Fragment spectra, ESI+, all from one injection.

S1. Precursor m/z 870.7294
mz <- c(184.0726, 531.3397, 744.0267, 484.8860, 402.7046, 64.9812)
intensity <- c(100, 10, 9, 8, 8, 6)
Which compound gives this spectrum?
Tentative composition C51H101NO7P+.
Assigned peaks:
  m/z 184.0726 C5H15NO4P+

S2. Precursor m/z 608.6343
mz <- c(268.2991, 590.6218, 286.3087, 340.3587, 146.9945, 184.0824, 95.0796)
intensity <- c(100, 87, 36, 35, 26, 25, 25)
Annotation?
Likely formula C40H81NO2 ([M+H]+, ion C40H82NO2+). Likely class: Fatty Acyls.
Assigned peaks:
  m/z 268.2991 C18H38N+
  m/z 286.3087 C18H40NO+
  m/z 590.6218 C40H80NO+ (H2O lost)
Ranked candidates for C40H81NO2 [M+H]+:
  N-[(2S,3R)-3-hydroxyoctadecan-2-yl]docosanamide, CCCCCCCCCCCCCCCCCCCCCC(=O)NC(C)C(O)CCCCCCCCCCCCCCC, p=30%
  CCCCCCCCCCCCCCCCCCCCCC(=O)NC(CO)CCCCCCCCCCCCCCCC (in silico), p=5%
  none of these, p=65%

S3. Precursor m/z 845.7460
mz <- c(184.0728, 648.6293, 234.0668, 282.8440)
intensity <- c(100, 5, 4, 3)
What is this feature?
[M+H]+ of SM 44:0;O2, C49H101N2O6P.
Assigned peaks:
  m/z 184.0728 C5H15NO4P+
  m/z 648.6293 C42H82NO3+ (C7H20NO3P lost)

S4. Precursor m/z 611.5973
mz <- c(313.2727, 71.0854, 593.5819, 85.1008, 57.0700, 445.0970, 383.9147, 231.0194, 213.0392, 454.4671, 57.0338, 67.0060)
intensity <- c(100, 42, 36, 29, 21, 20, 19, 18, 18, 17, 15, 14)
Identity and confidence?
Composition C39H79O4+; not identified further.
Assigned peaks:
  m/z 57.0338 C3H5O+
  m/z 57.0700 C4H9+
  m/z 71.0854 C5H11+
  m/z 85.1008 C6H13+
  m/z 313.2727 C19H37O3+
  m/z 593.5819 C39H77O3+ (H2O lost)

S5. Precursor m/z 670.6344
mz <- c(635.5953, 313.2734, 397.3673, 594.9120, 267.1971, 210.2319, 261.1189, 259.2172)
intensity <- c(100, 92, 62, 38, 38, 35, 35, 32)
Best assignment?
Composition C41H84NO5+; not identified further. Likely class: Glycerolipids.
Assigned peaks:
  m/z 313.2734 C19H37O3+
  m/z 397.3673 C25H49O3+
  m/z 635.5953 C41H79O4+ (H2O + NH3 lost)

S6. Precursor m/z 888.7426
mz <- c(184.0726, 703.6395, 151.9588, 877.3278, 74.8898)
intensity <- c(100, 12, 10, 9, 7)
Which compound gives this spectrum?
Lipid: PC 43:0 (C51H102NO8P, [M+H]+).
Assigned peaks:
  m/z 184.0726 C5H15NO4P+

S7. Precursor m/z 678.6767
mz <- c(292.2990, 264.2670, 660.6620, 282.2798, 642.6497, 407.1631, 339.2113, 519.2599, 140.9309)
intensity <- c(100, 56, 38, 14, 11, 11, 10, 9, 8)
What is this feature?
Fragments are those of a ceramide. Mass fits Cer 44:1;O2, C44H87NO3, as [M+H]+.
Assigned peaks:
  m/z 264.2670 C18H34N+
  m/z 292.2990 C20H38N+
  m/z 642.6497 C44H84NO+ (2 H2O lost)
  m/z 660.6620 C44H86NO2+ (H2O lost)

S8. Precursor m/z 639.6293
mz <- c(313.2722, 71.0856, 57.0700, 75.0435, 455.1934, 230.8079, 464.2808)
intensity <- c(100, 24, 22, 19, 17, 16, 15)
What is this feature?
Composition C41H83O4+; not identified further. Likely class: Glycerolipids.
Assigned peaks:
  m/z 57.0700 C4H9+
  m/z 71.0856 C5H11+
  m/z 75.0435 C3H7O2+
  m/z 313.2722 C19H37O3+

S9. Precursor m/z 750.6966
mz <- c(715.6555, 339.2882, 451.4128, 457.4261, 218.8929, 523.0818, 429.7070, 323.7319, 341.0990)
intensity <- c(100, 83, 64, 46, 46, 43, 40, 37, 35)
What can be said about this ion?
[M+NH4]+ of DG 18:1_26:1, C47H88O5 (rule-based lipid annotation).
Assigned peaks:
  m/z 339.2882 C21H39O3+
  m/z 451.4128 C29H55O3+
  m/z 715.6555 C47H87O4+ (H2O + NH3 lost)

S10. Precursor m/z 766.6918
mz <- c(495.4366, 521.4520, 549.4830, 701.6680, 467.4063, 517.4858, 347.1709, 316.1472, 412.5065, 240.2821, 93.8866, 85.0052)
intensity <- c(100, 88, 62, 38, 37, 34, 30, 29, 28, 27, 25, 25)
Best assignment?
Precursor ion composition C47H92NO6+; no structure assigned.
Assigned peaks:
  m/z 467.4063 C29H55O4+
  m/z 517.4858 C34H63NO2+•
  m/z 701.6680 C46H87NO3+•

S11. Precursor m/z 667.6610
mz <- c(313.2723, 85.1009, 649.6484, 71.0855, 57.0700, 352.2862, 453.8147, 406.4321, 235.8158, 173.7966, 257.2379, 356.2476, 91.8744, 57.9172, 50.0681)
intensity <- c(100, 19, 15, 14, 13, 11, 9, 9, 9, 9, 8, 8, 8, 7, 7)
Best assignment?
Composition C43H87O4+; not identified further. Likely class: Glycerolipids.
Assigned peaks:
  m/z 57.0700 C4H9+
  m/z 71.0855 C5H11+
  m/z 85.1009 C6H13+
  m/z 313.2723 C19H37O3+
  m/z 649.6484 C43H85O3+ (H2O lost)

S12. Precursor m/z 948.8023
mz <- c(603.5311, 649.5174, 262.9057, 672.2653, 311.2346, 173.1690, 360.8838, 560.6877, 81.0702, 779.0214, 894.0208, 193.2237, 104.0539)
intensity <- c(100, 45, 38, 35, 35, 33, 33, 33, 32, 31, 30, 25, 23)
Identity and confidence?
[M+NH4]+ of TG 58:8, C61H102O6 (rule-based lipid annotation).
Assigned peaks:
  m/z 81.0702 C6H9+
  m/z 311.2346 C22H31O+
  m/z 603.5311 C39H71O4+
  m/z 649.5174 C43H69O4+

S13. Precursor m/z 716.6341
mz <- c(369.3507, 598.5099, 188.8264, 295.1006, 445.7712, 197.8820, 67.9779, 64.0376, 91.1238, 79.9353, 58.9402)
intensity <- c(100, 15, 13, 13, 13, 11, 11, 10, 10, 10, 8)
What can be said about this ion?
cholesteryl ester; CE 22:5; C49H78O2; [M+NH4]+. Double-bond position and branching are not determined.
Assigned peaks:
  m/z 369.3507 C27H45+
  m/z 598.5099 C43H66O+•

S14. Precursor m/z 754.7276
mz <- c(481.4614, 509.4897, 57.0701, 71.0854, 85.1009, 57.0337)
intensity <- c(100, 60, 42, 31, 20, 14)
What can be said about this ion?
Likely formula C47H92O5 ([M+NH4]+, ion C47H96NO5+). Likely class: Glycerolipids.
Assigned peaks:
  m/z 57.0337 C3H5O+
  m/z 57.0701 C4H9+
  m/z 71.0854 C5H11+
  m/z 85.1009 C6H13+
  m/z 481.4614 C31H61O3+
  m/z 509.4897 C33H65O3+

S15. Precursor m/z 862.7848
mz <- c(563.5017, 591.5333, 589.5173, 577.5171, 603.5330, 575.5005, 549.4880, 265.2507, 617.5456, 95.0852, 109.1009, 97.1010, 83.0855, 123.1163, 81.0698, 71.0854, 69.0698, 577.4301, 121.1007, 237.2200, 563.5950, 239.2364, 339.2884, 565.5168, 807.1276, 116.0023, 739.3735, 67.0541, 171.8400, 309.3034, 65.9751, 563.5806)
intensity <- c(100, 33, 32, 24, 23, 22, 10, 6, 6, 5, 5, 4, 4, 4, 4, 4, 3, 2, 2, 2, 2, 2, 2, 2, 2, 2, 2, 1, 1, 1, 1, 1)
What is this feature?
Level 3: TG 51:2 | C54H100O6 | [M+NH4]+. Only the total of carbons and double bonds is known.
Assigned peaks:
  m/z 95.0852 C7H11+
  m/z 109.1009 C8H13+
  m/z 265.2507 C18H33O+
  m/z 549.4880 C35H65O4+
  m/z 563.5017 C36H67O4+
  m/z 575.5005 C37H67O4+
  m/z 577.5171 C37H69O4+
  m/z 589.5173 C38H69O4+
  m/z 591.5333 C38H71O4+
  m/z 603.5330 C39H71O4+
  m/z 617.5456 C40H73O4+

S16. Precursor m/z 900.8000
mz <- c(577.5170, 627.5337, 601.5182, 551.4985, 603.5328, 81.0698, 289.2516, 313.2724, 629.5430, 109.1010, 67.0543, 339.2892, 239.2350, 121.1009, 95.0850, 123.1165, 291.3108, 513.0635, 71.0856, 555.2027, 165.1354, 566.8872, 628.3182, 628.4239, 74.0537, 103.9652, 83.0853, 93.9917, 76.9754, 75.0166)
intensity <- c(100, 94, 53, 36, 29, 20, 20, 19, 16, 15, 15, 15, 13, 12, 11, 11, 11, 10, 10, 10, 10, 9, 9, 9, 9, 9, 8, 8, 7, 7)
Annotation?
Level 3: TG 54:4 | C57H102O6 | [M+NH4]+.
Assigned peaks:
  m/z 67.0543 C5H7+
  m/z 71.0856 C5H11+
  m/z 81.0698 C6H9+
  m/z 83.0853 C6H11+
  m/z 93.9917 C4NO2+
  m/z 95.0850 C7H11+
  m/z 109.1010 C8H13+
  m/z 121.1009 C9H13+
  m/z 123.1165 C9H15+
  m/z 239.2350 C16H31O+
  m/z 289.2516 C20H33O+
  m/z 313.2724 C19H37O3+
  m/z 339.2892 C21H39O3+
  m/z 577.5170 C37H69O4+
  m/z 601.5182 C39H69O4+
  m/z 603.5328 C39H71O4+
  m/z 627.5337 C41H71O4+

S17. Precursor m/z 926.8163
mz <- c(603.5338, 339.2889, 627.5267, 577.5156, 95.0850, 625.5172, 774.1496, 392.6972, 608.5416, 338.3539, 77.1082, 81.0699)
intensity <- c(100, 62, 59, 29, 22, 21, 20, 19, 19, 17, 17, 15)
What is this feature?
Tentative composition C59H108NO6+.
Assigned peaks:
  m/z 81.0699 C6H9+
  m/z 95.0850 C7H11+
  m/z 339.2889 C21H39O3+
  m/z 577.5156 C37H69O4+
  m/z 603.5338 C39H71O4+
  m/z 625.5172 C41H69O4+

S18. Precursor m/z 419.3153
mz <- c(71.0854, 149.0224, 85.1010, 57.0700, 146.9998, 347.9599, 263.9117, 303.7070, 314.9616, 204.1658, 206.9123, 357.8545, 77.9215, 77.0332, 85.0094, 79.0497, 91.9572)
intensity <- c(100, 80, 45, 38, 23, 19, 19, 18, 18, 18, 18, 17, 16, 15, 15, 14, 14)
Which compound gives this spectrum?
Likely formula C26H42O4 ([M+H]+, ion C26H43O4+). Likely class: Benzene and substituted derivatives.
Assigned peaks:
  m/z 57.0700 C4H9+
  m/z 71.0854 C5H11+
  m/z 85.1010 C6H13+
  m/z 149.0224 C8H5O3+
Ranked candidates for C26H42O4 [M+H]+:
  Maxacalcitol, C=C1C(=CC=C2CCCC3(C)C2CCC3C(C)OCCC(C)(C)O)CC(O)CC1O, p=33%
  Diisononyl phthalate, CC(C)CCCCCCOC(=O)c1ccccc1C(=O)OCCCCCCC(C)C, p=9%
  Octyl decyl phthalate, CCCCCCCCCCOC(=O)c1ccccc1C(=O)OCCCCCCCC, p=6%
  Dinonyl phthalate, CCCCCCCCCOC(=O)c1ccccc1C(=O)OCCCCCCCCC, p=3%
  none of these, p=49%

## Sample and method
Organism: Homo sapiens
Instrument: Thermo Q Exactive Orbitrap
Preparation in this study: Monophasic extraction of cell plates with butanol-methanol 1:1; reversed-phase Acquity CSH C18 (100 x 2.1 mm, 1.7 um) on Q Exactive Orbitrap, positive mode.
Material: prostate cancer cells
Strain: CWR22res
Extract: butanol-methanol 1:1
Genotype: THEM6 overexpression
This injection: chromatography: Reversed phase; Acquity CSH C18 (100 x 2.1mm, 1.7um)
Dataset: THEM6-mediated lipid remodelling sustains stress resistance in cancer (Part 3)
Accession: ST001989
